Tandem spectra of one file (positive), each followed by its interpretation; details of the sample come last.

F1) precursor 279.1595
149.0236; 999 "C8H5O3+"
Interpretation: Likely formula C16H22O4 ([M+H]+, ion C16H23O4+). (p = 0.91). Retention 21.0 min.
Possible structures for C16H22O4 [M+H]+ (probability): Octyl hydrogen phthalate, CCCCCCCCOC(=O)c1ccccc1C(=O)O 0.15 | Diisobutyl phthalate, CC(C)COC(=O)c1ccccc1C(=O)OCC(C)C 0.06 | Dibutyl phthalate, CCCCOC(=O)c1ccccc1C(=O)OCCCC 0.06 | other 0.73

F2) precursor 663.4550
439.2041; 73 "C26H32O4P+" / 440.2084; 113 / 495.2674; 376 "C30H40O4P+" / 496.2703; 999 / 551.3294; 193 "C34H48O4P+" / 552.3329; 744 / 607.3931; 30 "C38H56O4P+ (C4H8 lost)" / 608.3954; 234
Interpretation: Tentative: Tris(2,4-di-tert-butylphenyl)phosphate (C42H63O4P, [M+H]+), CC(C)(C)c1ccc(OP(=O)(Oc2ccc(C(C)(C)C)cc2C(C)(C)C)Oc2ccc(C(C)(C)C)cc2C(C)(C)C)c(C(C)(C)C)c1, or a close isomer. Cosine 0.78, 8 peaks. Retention 21.0 min.

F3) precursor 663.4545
140.9674; 22 / 377.2552; 24 / 395.2654; 60 / 439.2044; 74 "C26H32O4P+" / 440.2079; 125 / 495.2674; 408 "C30H40O4P+" / 496.2703; 999 / 551.3297; 195 "C34H48O4P+" / 552.3328; 777 / 607.3921; 20 "C38H56O4P+ (C4H8 lost)" / 608.3954; 244 / 629.5378; 36 / 647.5472; 72
Interpretation: Formula C42H63O4P, ion [M+H]+. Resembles Tris(2,4-di-tert-butylphenyl)phosphate (CC(C)(C)c1ccc(OP(=O)(Oc2ccc(C(C)(C)C)cc2C(C)(C)C)Oc2ccc(C(C)(C)C)cc2C(C)(C)C)c(C(C)(C)C)c1) but not peak for peak; possibly an isomer. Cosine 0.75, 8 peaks. Retention 21.4 min.

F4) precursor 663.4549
124.9724; 25 / 140.9674; 43 / 156.9624; 27 / 377.2546; 50 / 393.2498; 24 / 395.2657; 119 / 439.2045; 76 "C26H32O4P+" / 440.2080; 110 / 495.2673; 390 "C30H40O4P+" / 496.2704; 999 / 551.3297; 185 "C34H48O4P+" / 552.3329; 772 / 607.3933; 26 "C38H56O4P+ (C4H8 lost)" / 608.3956; 240 / 629.5367; 75 / 647.5472; 128
Interpretation: C42H63O4P, [M+H]+: Tris(2,4-di-tert-butylphenyl)phosphate or an isomer (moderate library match). CC(C)(C)c1ccc(OP(=O)(Oc2ccc(C(C)(C)C)cc2C(C)(C)C)Oc2ccc(C(C)(C)C)cc2C(C)(C)C)c(C(C)(C)C)c1. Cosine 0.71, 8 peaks. Retention 22.0 min.

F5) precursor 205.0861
92.0974; 142 / 104.0935; 110 / 159.0805; 164 "C11H11O+ (CH2O2 lost)" / 177.0929; 131 "C11H13O2+ (CO lost)" / 205.0866; 999 "precursor"
Interpretation: The ion is C12H13O3+. (p = 0.98). Retention 25.0 min.
Possible structures (probability): 5-(4-methoxyphenyl)-5-oxopentanoic acid, COc1ccc(C(=O)CCCC(=O)O)cc1 as [M+H-H2O]+ 0.09 | 3-[(Z)-1-hydroxybut-1-enyl]-3H-1-benzofuran-2-one, CCC=C(O)C1C(=O)Oc2ccccc21 as [M+H]+ 0.04 | (2,2-dimethylchromen-6-yl) formate, CC1(C)C=Cc2cc(OC=O)ccc2O1 as [M+H]+ 0.03 | other 0.84

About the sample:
MS platform: LTQ Velos ETD
Run type: blank
Method: lipidomics LC-MS/MS positive mode
Study: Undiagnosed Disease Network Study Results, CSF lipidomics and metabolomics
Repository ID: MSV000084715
